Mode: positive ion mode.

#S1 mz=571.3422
105.0699 / 17 C8H9+
107.0492 / 100 C7H7O+
109.1014 / 30 C8H13+
121.0647 / 18 C8H9O+
121.1011 / 31 C9H13+
133.0647 / 30 C9H9O+
145.1015 / 27 C11H13+
147.0805 / 25 C10H11O+
159.1170 / 20 C12H15+
161.0964 / 25 C11H13O+
165.0911 / 19 C10H13O2+
171.0805 / 18 C12H11O+
173.0967 / 26 C12H13O+
185.0965 / 30 C13H13O+
187.1483 / 28 C14H19+
197.0960 / 18 C14H13O+
237.1275 / 17 C17H17O+
249.1273 / 19 C18H17O+
ID: Best ion formula, uncertain: C37H47O5+. Confidence 0.82. Elutes at 392 s.

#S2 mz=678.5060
109.1013 / 5 C8H13+
111.1170 / 2
123.1169 / 5 C9H15+
125.1326 / 2
137.1326 / 4
151.1480 / 1
207.2110 / 1
239.2371 / 3
268.2632 / 2
299.2579 / 2
313.2744 / 1
537.4879 / 100 C34H65O4+
538.4913 / 21
619.4374 / 1
ID: PE 31:0, C36H72NO8P, [M+H]+; phosphatidylethanolamine by its class-specific fragments. Elutes at 478 s.

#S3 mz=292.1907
103.0544 / 1 C8H7+
109.1013 / 2 C8H13+
120.0809 / 96 C8H10N+ phenylalanine immonium
121.0843 / 3
123.0806 / 2
127.1117 / 3 C8H15O+ from *C(=O)CCCCCCC
131.0491 / 1 C9H7O+
131.0705 / 1
149.0599 / 2 C9H9O2+ from *C(Cc1ccccc1)C(=O)O
166.0865 / 100 C9H12NO2+ from *NC(Cc1ccccc1)C(=O)O
167.0898 / 5
169.0863 / 1
227.9385 / 14
245.9491 / 5
246.1859 / 1 C16H24NO+ (CH2O2 lost)
250.9545 / 3
251.1258 / 2
ID: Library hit: Phe-C8:0; C17H25NO3; [M+H]+; CCCCCCCC(=O)NC(Cc1ccccc1)C(=O)O. Elutes at 380 s.

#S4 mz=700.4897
120.9662 / 50
123.0417 / 3
137.0575 / 2
145.9980 / 3
158.9645 / 4
164.0085 / 100 C2H8NNaO4P+
226.9518 / 16
240.9674 / 13
401.2069 / 5 C18H35NaO6P+
415.2224 / 2
537.4883 / 56 C34H65O4+
538.4917 / 13
559.4703 / 65 C34H64NaO4+
560.4745 / 15
577.4804 / 3
657.4475 / 16 C34H67NaO8P+ (C2H5N lost)
658.4501 / 4
700.4908 / 6 C36H72NNaO8P+ precursor
ID: Likely formula C36H72NO8P ([M+Na]+, ion C36H72NNaO8P+). Likely class: Glycerophospholipids. Confidence 0.98. Elutes at 643 s.

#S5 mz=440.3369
109.1013 / 6 C8H13+
113.0598 / 6 C6H9O2+
121.1013 / 6 C9H13+
123.0415 / 12
123.0805 / 7 C8H11O+
123.1169 / 4 C9H15+
137.0576 / 5
158.0812 / 8 C7H12NO3+
170.0812 / 4
237.1100 / 5
252.2690 / 26 C17H34N+
264.2690 / 100 C18H34N+
265.2722 / 17
282.2792 / 6 C18H36NO+
314.3269 / 4
374.3060 / 8 C24H40NO2+ (CH6O3 lost)
392.3159 / 9 C24H42NO3+ (CH4O2 lost)
422.3262 / 4
ID: Best ion formula, uncertain: C25H46NO5+. Confidence 0.82. Elutes at 448 s.

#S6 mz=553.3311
105.0701 / 12 C8H9+
107.0492 / 25 C7H7O+
145.1013 / 21 C11H13+
159.1170 / 13 C12H15+
173.1325 / 17 C13H17+
185.1327 / 71 C14H17+
187.1483 / 97 C14H19+
191.1067 / 12 C12H15O2+
249.1277 / 36 C18H17O+
261.1277 / 16 C19H17O+
287.1429 / 13 C21H19O+
304.1828 / 22 C22H24O+•
305.1901 / 38 C22H25O+
317.1903 / 15 C23H25O+
343.2060 / 17 C25H27O+
497.2690 / 16 C33H37O4+ (C4H8 lost)
535.3208 / 18 C37H43O3+ (H2O lost)
553.3317 / 100 C37H45O4+ precursor
ID: Best ion formula, uncertain: C37H45O4+. Another ion of the same compound would help confirm this. Confidence 0.81. Elutes at 370 s.

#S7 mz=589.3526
107.0492 / 45 C7H7O+
119.0857 / 16 C9H11+
133.0647 / 14 C9H9O+
133.1012 / 12 C10H13+
145.1014 / 23 C11H13+
147.1170 / 19 C11H15+
157.1015 / 15 C12H13+
159.1170 / 23 C12H15+
175.1483 / 20 C13H19+
183.1168 / 19 C14H15+
185.1327 / 29 C14H17+
187.1483 / 100 C14H19+
249.1277 / 53 C18H17O+
305.1900 / 16 C22H25O+
497.2702 / 16
525.3358 / 13 C36H45O3+ (CH2O2 + H2O lost)
553.3312 / 21 C37H45O4+ (2 H2O lost)
571.3417 / 15 C37H47O5+ (H2O lost)
ID: Ion formula C37H49O6+; adduct and structure open. Confidence 0.95. Elutes at 373 s.

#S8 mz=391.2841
105.0700 / 6 C8H9+
131.0857 / 3 C10H11+
133.1013 / 4 C10H13+
145.1013 / 5 C11H13+
147.1170 / 3 C11H15+
149.0235 / 6 C8H5O3+
159.1169 / 19 C12H15+
161.1325 / 6 C12H17+
173.1326 / 4 C13H17+
199.1482 / 4 C15H19+
213.1638 / 4 C16H21+
319.2422 / 8 C24H31+ (H8O4 lost)
337.2528 / 16 C24H33O+ (3 H2O lost)
355.2634 / 100 C24H35O2+ (2 H2O lost)
356.2671 / 14
373.2740 / 39 C24H37O3+ (H2O lost)
374.2773 / 5
391.2845 / 3 C24H39O4+ precursor
ID: [M+H-H2O]+, C24H40O5, CC(CCC(=O)O)C1CCC2C3C(O)CC4CC(O)CCC4(C)C3CC(O)C12C, cholic acid [level 2] The isomer Muricholic acid (CC(CCC(=O)O)C1CCC2C3C(O)C(O)C4CC(O)CCC4(C)C3CCC12C) fits about as well. Class: Lipids and lipid-like molecules > Steroids and steroid derivatives. Elutes at 368 s.

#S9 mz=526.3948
103.0391 / 100 C4H7O3+
111.0806 / 6 C7H11O+
121.0860 / 8 C5H13O3+
123.0418 / 9
123.0804 / 20 C8H11O+
131.0704 / 10 C6H11O3+
133.0860 / 75 C6H13O3+
147.0653 / 20 C6H11O4+
163.0966 / 7 C7H15O4+
175.0968 / 8 C8H15O4+
177.1124 / 17 C8H17O4+
191.0916 / 9 C8H15O5+
207.1229 / 17 C9H19O5+
209.0782 / 7
209.1384 / 7 C9H21O5+
235.1178 / 12 C10H19O6+
295.1755 / 6 C13H27O7+
341.1818 / 19 C14H29O9+
ID: Likely formula C26H52O9 ([M+NH4]+, ion C26H56NO9+). Likely class: Carboxylic acids and derivatives. Confidence 0.98. Elutes at 468 s.

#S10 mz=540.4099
103.0390 / 100 C4H7O3+
109.1011 / 8 C8H13+
113.0596 / 5 C6H9O2+
119.0704 / 4 C5H11O3+
123.0416 / 10
123.0805 / 11 C8H11O+
131.0704 / 16 C6H11O3+
133.0860 / 79 C6H13O3+
147.0652 / 21 C6H11O4+
175.0966 / 14 C8H15O4+
177.1124 / 14 C8H17O4+
181.0836 / 5
191.0913 / 8 C8H15O5+
207.1229 / 18 C9H19O5+
209.1383 / 7 C9H21O5+
235.1180 / 11 C10H19O6+
295.1752 / 10 C13H27O7+
341.1803 / 20 C14H29O9+
ID: Likely formula C27H54O9 ([M+NH4]+, ion C27H58NO9+). Likely class: Carboxylic acids and derivatives. Confidence 0.97. Elutes at 482 s.

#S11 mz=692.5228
109.1012 / 6 C8H13+
111.1169 / 4 C8H15+
123.0804 / 1
123.1169 / 5 C9H15+
125.1324 / 1
137.1325 / 3
151.1484 / 2
235.2427 / 1
268.2640 / 2
299.2582 / 2
327.2901 / 1
550.4915 / 4
551.5035 / 100 C35H67O4+
552.5069 / 23
ID: [M+H]+ of PE 32:0, C37H74NO8P (rule-based lipid annotation). Sum composition; the individual chains are not resolved. Elutes at 490 s.

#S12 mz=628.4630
103.0390 / 100 C4H7O3+
111.0804 / 7 C7H11O+
111.1166 / 4 C8H15+
123.0417 / 16
123.0802 / 9 C8H11O+
131.0703 / 14 C6H11O3+
133.0860 / 66 C6H13O3+
137.0572 / 11
147.0654 / 15 C6H11O4+
163.0961 / 7 C7H15O4+
167.0692 / 4
175.0963 / 13 C8H15O4+
177.1121 / 18 C8H17O4+
181.0833 / 9
207.1225 / 8 C9H19O5+
211.0939 / 7
314.2693 / 5 C18H36NO3+
429.2343 / 4 C18H37O11+
ID: Likely formula C31H62O11 ([M+NH4]+, ion C31H66NO11+). Likely class: Carboxylic acids and derivatives. Confidence 0.93. Elutes at 480 s.
Chance of each structure for C31H62O11 [M+NH4]+: 0.18 CCCCCCCCCCCCCOCCOCCOCCOCCOCCOCCOCCOCCOCC(=O)O | 0.82 not listed

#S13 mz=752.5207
120.9663 / 50
140.0683 / 3
145.9979 / 4
158.9642 / 6
164.0085 / 100 C2H8NNaO4P+
216.9232 / 3
218.9206 / 3
226.9518 / 16
240.9675 / 4
563.5029 / 3
589.5200 / 49 C38H69O4+
590.5226 / 12
611.5016 / 78
612.5058 / 26
629.5109 / 3
709.4783 / 15 C38H71NaO8P+ (C2H5N lost)
710.4816 / 4
752.5172 / 5 C40H76NNaO8P+ precursor
ID: Likely formula C40H76NO8P ([M+Na]+, ion C40H76NNaO8P+). Likely class: Glycerophospholipids. Confidence 0.93. Elutes at 645 s.

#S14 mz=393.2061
105.0699 / 7 C8H9+
107.0492 / 100 C7H7O+
113.0597 / 11 C6H9O2+
123.0804 / 8 C8H11O+
133.0649 / 38 C9H9O+
145.1013 / 20 C11H13+
157.1014 / 8 C12H13+
159.0806 / 20 C11H11O+
159.1171 / 8 C12H15+
171.0806 / 8 C12H11O+
183.0805 / 18 C13H11O+
183.1167 / 9 C14H15+
185.0962 / 30 C13H13O+
191.1065 / 8 C12H15O2+
211.1122 / 9 C15H15O+
239.1433 / 12 C17H19O+
356.2672 / 8
393.2068 / 14 C25H29O4+ precursor
ID: Ion formula C25H29O4+; adduct and structure open. Confidence 0.99. Elutes at 332 s.

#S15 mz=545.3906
115.0867 / 78 C5H11N2O+
116.0707 / 16 C5H10NO2+
133.0972 / 24 C5H13N2O2+
157.0974 / 12 C7H13N2O2+
184.1082 / 9 C8H14N3O2+
202.1187 / 59 C8H16N3O3+
220.1294 / 35 C8H18N3O4+
241.1297 / 12 C10H17N4O3+
259.1404 / 4 C10H19N4O4+
277.1508 / 5 C10H21N4O5+
298.2741 / 4 C18H36NO2+
326.2691 / 17 C19H36NO3+
413.3007 / 4 C22H41N2O5+
491.3596 / 6 C27H47N4O4+ (3 H2O lost)
509.3701 / 14 C27H49N4O5+ (2 H2O lost)
527.3807 / 16 C27H51N4O6+ (H2O lost)
528.3839 / 4
545.3911 / 100 C27H53N4O7+ precursor
ID: Likely formula C27H52N4O7 ([M+H]+, ion C27H53N4O7+). Likely class: Polypeptides. Confidence 1.00. Elutes at 382 s.
Chance of each structure for C27H52N4O7 [M+H]+: 0.16 CC(C)CCCCCCCCCCCC(O)CC(=O)NCC(=O)NC(CO)C(=O)NC(CCCN)C(=O)O | 0.11 CCCCCCCCCCCCCCC(O)CC(=O)NCC(=O)NC(CO)C(=O)NC(CCCN)C(=O)O (in silico) | 0.73 not listed

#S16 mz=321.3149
109.1012 / 18 C8H13+
111.1168 / 12 C8H15+
121.1011 / 9 C9H13+
123.1168 / 11 C9H15+
135.1170 / 15 C10H15+
137.1323 / 4 C10H17+
149.1325 / 10 C11H17+
163.1486 / 6 C12H19+
191.0681 / 6
227.2201 / 3
233.1519 / 5
263.1626 / 4
280.1234 / 4
281.0999 / 11
281.1367 / 4
303.3050 / 28 C22H39+ (H2O lost)
304.3095 / 4
321.3154 / 100 C22H41O+ precursor
ID: Ion formula C22H41O+; adduct and structure open. Confidence 0.99. Elutes at 534 s.

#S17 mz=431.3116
106.0500 / 29 C3H8NO3+
113.0598 / 4
116.0344 / 7 C4H6NO3+
123.0806 / 5 C8H11O+
145.0609 / 100 C5H9N2O3+
146.0642 / 4
163.0715 / 9 C5H11N2O4+
187.0715 / 6 C7H11N2O4+
233.2270 / 4
251.2374 / 5 C17H31O+
280.2638 / 26 C18H34NO+
298.2743 / 37 C18H36NO2+
299.2780 / 5
308.2589 / 4
326.2692 / 24 C19H36NO3+
395.2908 / 19 C22H39N2O4+ (2 H2O lost)
413.3015 / 20 C22H41N2O5+ (H2O lost)
414.3038 / 4
ID: Likely formula C22H42N2O6 ([M+H]+, ion C22H43N2O6+). Likely class: Carboxylic acids and derivatives. Confidence 0.96. Elutes at 441 s.
Chance of each structure for C22H42N2O6 [M+H]+: 0.30 N-3-hydroxy-13-methyl-hexadecanoyl glycyl-serine, CC(C)CCCCCCCCCCCC(O)CC(=O)NCC(=O)NC(CO)C(=O)O | 0.03 CCCCCCCCCCCCCCC(O)CC(=O)NCC(=O)NC(CO)C(=O)O (in silico) | 0.03 CCCC(C)CCCCCCCCCC(O)CC(=O)NCC(=O)NC(CO)C(=O)O | 0.64 not listed

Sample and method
Sample origin: Chitinophaga sp. YR627
Instrument: Q Exactive
Sample metadata: method: C18 reverse phase, positive mode, Q Exactive; strain: Chitinophaga sp. YR627; material: culture supernatant; medium: R2A; extract: methanol-water (1:1)
Title: Populus trees 153 microbial isolates
Tags: Populus tree, Plant-microbiome
